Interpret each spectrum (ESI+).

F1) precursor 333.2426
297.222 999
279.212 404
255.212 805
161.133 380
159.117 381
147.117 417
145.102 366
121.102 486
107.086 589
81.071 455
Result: C21H33O3+; most likely C21H32O3 as [M+H]+. No structure assigned. Confidence 0.83. Observed at 12.2 min.
Chance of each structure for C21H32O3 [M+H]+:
  Alfaxalone, CC(=O)C1CCC2C3CCC4CC(O)CCC4(C)C3C(=O)CC12C, p=0.24
  CC(=O)C1CCC2C3CCC4CCC(O)CC4(C)C3C(=O)CC12C, p=0.06
  CC(=O)C1CCC2C3CCC4CCCC(O)C4(C)C3C(=O)CC12C, p=0.05
  CC(=O)C1CCC2C3CCC4CC(O)C(=O)CC4(C)C3CCC12C, p=0.05
  CC(=O)C1CCC2(C)C(CCC3C4CCC(=O)OC4(C)CCC32)C1 (in silico), p=0.03
  something else, p=0.57
Peaks:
  81.071 = C6H9+
  107.086 = C8H11+
  121.102 = C9H13+
  145.102 = C11H13+
  147.117 = C11H15+
  159.117 = C12H15+
  161.133 = C12H17+
  255.212 = C19H27+ loss of C2H6O3
  279.212 = C21H27+ loss of 3 H2O
  297.222 = C21H29O+ loss of 2 H2O

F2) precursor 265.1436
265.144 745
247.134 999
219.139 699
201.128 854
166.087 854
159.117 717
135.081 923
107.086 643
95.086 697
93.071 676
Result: Level 4: C15H21O4+. Observed at 12.2 min.
Peaks:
  93.071 = C7H9+
  95.086 = C7H11+
  107.086 = C8H11+
  135.081 = C9H11O+
  159.117 = C12H15+
  201.128 = C14H17O+ loss of CH2O2 + H2O
  219.139 = C14H19O2+ loss of CH2O2
  247.134 = C15H19O3+ loss of H2O
  265.144 = C15H21O4+ precursor

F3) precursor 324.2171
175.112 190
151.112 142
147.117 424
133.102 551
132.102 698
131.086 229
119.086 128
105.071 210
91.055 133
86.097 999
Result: Level 3: C18H29NO4 | [M+H]+ | JA-L-Ile or isomer | CCC=CCC1C(=O)CCC1CC(=O)NC(C(=O)O)C(C)CC. Observed at 12.2 min.
Peaks:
  86.097 = C5H12N+
  91.055 = C7H7+
  105.071 = C8H9+
  119.086 = C9H11+
  131.086 = C10H11+
  132.102 = C6H14NO2+
  133.102 = C10H13+
  147.117 = C11H15+
  151.112 = C10H15O+
  175.112 = C12H15O+

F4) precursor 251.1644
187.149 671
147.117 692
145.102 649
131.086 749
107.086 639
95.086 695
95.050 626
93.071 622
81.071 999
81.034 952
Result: Composition C15H23O3+; not identified further. Confidence 1.00. Observed at 12.3 min.
Peaks:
  81.034 = C5H5O+
  81.071 = C6H9+
  93.071 = C7H9+
  95.050 = C6H7O+
  95.086 = C7H11+
  107.086 = C8H11+
  131.086 = C10H11+
  145.102 = C11H13+
  147.117 = C11H15+
  187.149 = C14H19+ loss of CH2O2 + H2O

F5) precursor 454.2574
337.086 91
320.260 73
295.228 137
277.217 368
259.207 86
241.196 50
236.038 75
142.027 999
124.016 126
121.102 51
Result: Not annotated. Observed at 12.3 min.

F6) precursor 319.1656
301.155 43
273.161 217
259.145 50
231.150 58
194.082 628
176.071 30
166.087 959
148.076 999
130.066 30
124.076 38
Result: C17H23N2O4+; most likely C17H22N2O4 as [M+H]+. No structure assigned. Confidence 0.95. Observed at 12.3 min.
Peaks:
  148.076 = C9H10NO+
  166.087 = C9H12NO2+
  194.082 = C10H12NO3+
  231.150 = C14H19N2O+ loss of C3H4O3
  259.145 = C15H19N2O2+ loss of C2H4O2
  273.161 = C16H21N2O2+ loss of CH2O2
  301.155 = C17H21N2O3+ loss of H2O

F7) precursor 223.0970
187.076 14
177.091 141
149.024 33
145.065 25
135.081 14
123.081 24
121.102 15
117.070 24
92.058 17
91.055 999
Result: C12H15O4+; most likely C12H14O4 as [M+H]+. No structure assigned. Confidence 0.96. Observed at 12.3 min.
Peaks:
  91.055 = C7H7+
  177.091 = C11H13O2+ loss of CH2O2

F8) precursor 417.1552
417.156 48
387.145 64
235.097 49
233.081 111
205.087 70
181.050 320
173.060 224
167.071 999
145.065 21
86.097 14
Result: Composition C22H25O8+; not identified further. Confidence 0.99. Observed at 12.3 min.
Chance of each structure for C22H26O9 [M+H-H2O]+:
  Ciwujiatone, COc1cc(C(=O)C2COC(c3cc(OC)c(O)c(OC)c3)C2CO)cc(OC)c1O, p=0.34
  something else, p=0.66
Peaks:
  167.071 = C9H11O3+
  173.060 = C11H9O2+
  181.050 = C9H9O4+
  205.087 = C12H13O3+
  233.081 = C13H13O4+
  235.097 = C13H15O4+
  387.145 = C21H23O7+ loss of CH2O
  417.156 = C22H25O8+ precursor

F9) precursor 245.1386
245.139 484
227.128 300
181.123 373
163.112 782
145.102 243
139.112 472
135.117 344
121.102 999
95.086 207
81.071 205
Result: C12H21O5+; most likely C12H20O5 as [M+H]+. No structure assigned. Confidence 0.93. Observed at 12.3 min.
Chance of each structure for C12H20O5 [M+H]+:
  Pandangolide 1a, CC1CCCCCC(O)C(=O)C(O)CC(=O)O1, p=0.09
  6-[5-(carboxymethyl)oxolan-2-yl]hexanoic acid, O=C(O)CCCCCC1CCC(CC(=O)O)O1, p=0.05
  O=C(O)CCCCCCCC1OC(=O)CC1O, p=0.03
  something else, p=0.83
Peaks:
  81.071 = C6H9+
  95.086 = C7H11+
  121.102 = C9H13+
  135.117 = C10H15+
  139.112 = C9H15O+
  145.102 = C11H13+
  163.112 = C11H15O+ loss of CH6O4
  181.123 = C11H17O2+ loss of CH2O2 + H2O
  227.128 = C12H19O4+ loss of H2O
  245.139 = C12H21O5+ precursor

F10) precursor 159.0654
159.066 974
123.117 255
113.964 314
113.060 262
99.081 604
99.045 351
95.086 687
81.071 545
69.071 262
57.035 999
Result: Composition C7H11O4+; not identified further. Confidence 0.99. Observed at 12.3 min.
Peaks:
  57.035 = C3H5O+
  69.071 = C5H9+ loss of C2H2O4
  81.071 = C6H9+ loss of CH2O4
  99.045 = C5H7O2+ loss of C2H4O2
  113.060 = C6H9O2+ loss of CH2O2
  159.066 = C7H11O4+ precursor

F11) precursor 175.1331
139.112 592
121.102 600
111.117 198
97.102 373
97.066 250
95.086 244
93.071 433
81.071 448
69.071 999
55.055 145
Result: C9H19O3+; most likely C9H18O3 as [M+H]+. No structure assigned. Confidence 0.98. Observed at 12.3 min.
Chance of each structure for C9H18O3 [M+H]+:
  9-Hydroxynonanoic acid, O=C(O)CCCCCCCCO, p=0.11
  Nonanoic acid, 3-hydroxy-, (S)-, CCCCCCC(O)CC(=O)O, p=0.04
  something else, p=0.85
Peaks:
  55.055 = C4H7+
  69.071 = C5H9+
  81.071 = C6H9+ loss of C3H10O3
  93.071 = C7H9+ loss of C2H10O3
  95.086 = C7H11+ loss of C2H8O3
  97.066 = C6H9O+ loss of C3H10O2
  97.102 = C7H13+ loss of C2H6O3
  111.117 = C8H15+ loss of CH2O2 + H2O
  121.102 = C9H13+ loss of 3 H2O
  139.112 = C9H15O+ loss of 2 H2O

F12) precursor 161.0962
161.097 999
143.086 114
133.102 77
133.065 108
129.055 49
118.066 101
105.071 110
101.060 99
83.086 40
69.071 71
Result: Ion formula probably C11H13O+. Confidence 0.81. Observed at 12.3 min.
Peaks:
  69.071 = C5H9+ loss of C6H4O
  105.071 = C8H9+ loss of C3H4O
  133.065 = C9H9O+ loss of C2H4
  133.102 = C10H13+ loss of CO
  143.086 = C11H11+ loss of H2O
  161.097 = C11H13O+ precursor

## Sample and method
Species: Mus musculus
Mass spectrometer: Q-Exactive
Study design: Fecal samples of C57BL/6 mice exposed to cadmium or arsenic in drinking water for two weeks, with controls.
Material: feces
Strain: C57BL/6
Medium: drinking water
Method: nanoLC Q-Exactive positive DDA
Time: 2 weeks exposure
Data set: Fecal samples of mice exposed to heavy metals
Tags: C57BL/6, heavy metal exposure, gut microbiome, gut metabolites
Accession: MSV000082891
